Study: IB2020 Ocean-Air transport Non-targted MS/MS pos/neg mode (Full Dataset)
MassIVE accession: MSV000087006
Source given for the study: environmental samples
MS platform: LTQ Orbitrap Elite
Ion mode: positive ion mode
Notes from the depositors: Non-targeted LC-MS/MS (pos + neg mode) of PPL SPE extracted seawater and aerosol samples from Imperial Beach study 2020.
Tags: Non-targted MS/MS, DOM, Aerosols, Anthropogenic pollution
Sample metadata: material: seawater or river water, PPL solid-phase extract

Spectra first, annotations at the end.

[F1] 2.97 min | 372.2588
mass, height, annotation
89.0592, 65, C4H9O2+
107.0694, 4, C4H11O3+
129.1017, 7, 
133.0854, 100, C6H13O3+
177.1116, 27, C8H17O4+
239.1480, 5, C10H23O6+
283.1743, 6, C12H27O7+ (C4H11NO lost)
327.1281, 5, 
327.2002, 38, C14H31O8+ (C2H7N lost)
354.1136, 6, 
354.1854, 5, 
355.0891, 4, 
355.1270, 6, 
[F2] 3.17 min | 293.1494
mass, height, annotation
206.0799, 2, C11H12NO3+ (C4H9NO lost)
206.1040, 4, C11H14N2O2+•
220.0964, 1, C12H14NO3+ (C3H7NO lost)
247.1057, 2, C13H15N2O3+ (C2H6O lost)
247.1458, 2, 
248.1273, 13, C14H18NO3+ (CH3NO lost)
261.1224, 26, C14H17N2O3+ (CH4O lost)
265.1540, 1, C14H21N2O3+ (CO lost)
275.1021, 3, 
275.1373, 10, C15H19N2O3+ (H2O lost)
276.1215, 3, C15H18NO4+ (NH3 lost)
293.1483, 100, C15H21N2O4+ precursor
[F3] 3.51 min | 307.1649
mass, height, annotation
275.1378, 10, C15H19N2O3+ (CH4O lost)
289.1195, 3, 
289.1535, 44, C16H21N2O3+ (H2O lost)
307.1638, 100, C16H23N2O4+ precursor
[F4] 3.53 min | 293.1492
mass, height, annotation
122.0599, 1, C7H8NO+
124.0751, 12, C7H10NO+
152.0704, 1, C8H10NO2+
159.1168, 1, C12H15+
163.0857, 2, C9H11N2O+
171.1199, 4, 
177.0904, 1, C11H13O2+
187.1095, 1, 
201.0898, 1, C13H13O2+ (C2H8N2O2 lost)
205.0831, 1, 
205.1222, 1, C13H17O2+ (C2H4N2O2 lost)
215.0682, 1, C13H11O3+ (C2H10N2O lost)
220.0969, 1, C12H14NO3+ (C3H7NO lost)
220.1325, 1, C13H18NO2+ (C2H3NO2 lost)
229.0834, 1, C14H13O3+ (CH8N2O lost)
229.1200, 1, 
230.1169, 2, C14H16NO2+ (CH5NO2 lost)
233.0813, 1, C13H13O4+ (C2H8N2 lost)
233.0936, 1, 
233.1174, 1, C14H17O3+ (CH4N2O lost)
247.0960, 1, C14H15O4+ (CH6N2 lost)
247.1088, 2, 
247.1488, 3, 
248.1272, 9, C14H18NO3+ (CH3NO lost)
249.1257, 1, 
251.1073, 1, 
261.0887, 2, 
261.1228, 4, C14H17N2O3+ (CH4O lost)
261.1565, 1, 
265.1210, 2, 
265.1552, 2, C14H21N2O3+ (CO lost)
275.1026, 4, 
275.1389, 7, C15H19N2O3+ (H2O lost)
275.1755, 1, 
276.1218, 6, C15H18NO4+ (NH3 lost)
293.1500, 100, C15H21N2O4+ precursor
[F5] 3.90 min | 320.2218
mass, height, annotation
107.0852, 1, C8H11+
110.0960, 4, C7H12N+
136.1116, 1, C9H14N+
152.1064, 2, C9H14NO+
242.1895, 4, C17H24N+ (C2H6O3 lost)
260.2000, 15, C17H26NO+ (C2H4O2 lost)
261.2035, 2, 
278.2105, 25, C17H28NO2+ (C2H2O lost)
279.2138, 3, 
284.2004, 1, C19H26NO+ (2 H2O lost)
289.1173, 1, 
289.1537, 2, 
302.2102, 7, C19H28NO2+ (H2O lost)
303.1310, 2, 
303.2129, 1, 
320.2203, 100, C19H30NO3+ precursor

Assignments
F1 (372.2588): Ion C16H38NO8+, likely [M+NH4]+ of C16H34O8; structure open. Likely class: Organooxygen compounds. Estimated probability 0.94.
Structure candidates for C16H34O8 [M+NH4]+, most likely first: CCOCCOCCOCCOCCOCCOCCOCCO, p=0.30; none of these, p=0.70
F2 (293.1494): Ion C15H21N2O4+, likely [M+H]+ of C15H20N2O4; structure open.
Structure candidates for C15H20N2O4 [M+H]+, most likely first: Bripiodionen, CC(C)C1OC(=C2C(=O)C(CC(N)=O)N=C2O)C=CC1C, p=0.12; Epiderstatin, CC1CC(C)C(O)=NC1=CC(=O)CC1CC(=O)N=C(O)C1, p=0.09; none of these, p=0.79
F3 (307.1649): Ion C16H23N2O4+, likely [M+H]+ of C16H22N2O4; structure open. Estimated probability 0.87.
F4 (293.1492): Ion C15H21N2O4+, likely [M+H]+ of C15H20N2O4; structure open.
Structure candidates for C15H20N2O4 [M+H]+, most likely first: Epiderstatin, CC1CC(C)C(O)=NC1=CC(=O)CC1CC(=O)N=C(O)C1, p=0.34; Bripiodionen, CC(C)C1OC(=C2C(=O)C(CC(N)=O)N=C2O)C=CC1C, p=0.09; CC1CC(C)C(O)=C(C(=N)CC2CC(=O)NC(=O)C2)C1=O, p=0.04; none of these, p=0.53
F5 (320.2218): Ion C19H30NO3+, likely [M+H]+ of C19H29NO3; structure open. Estimated probability 0.82.
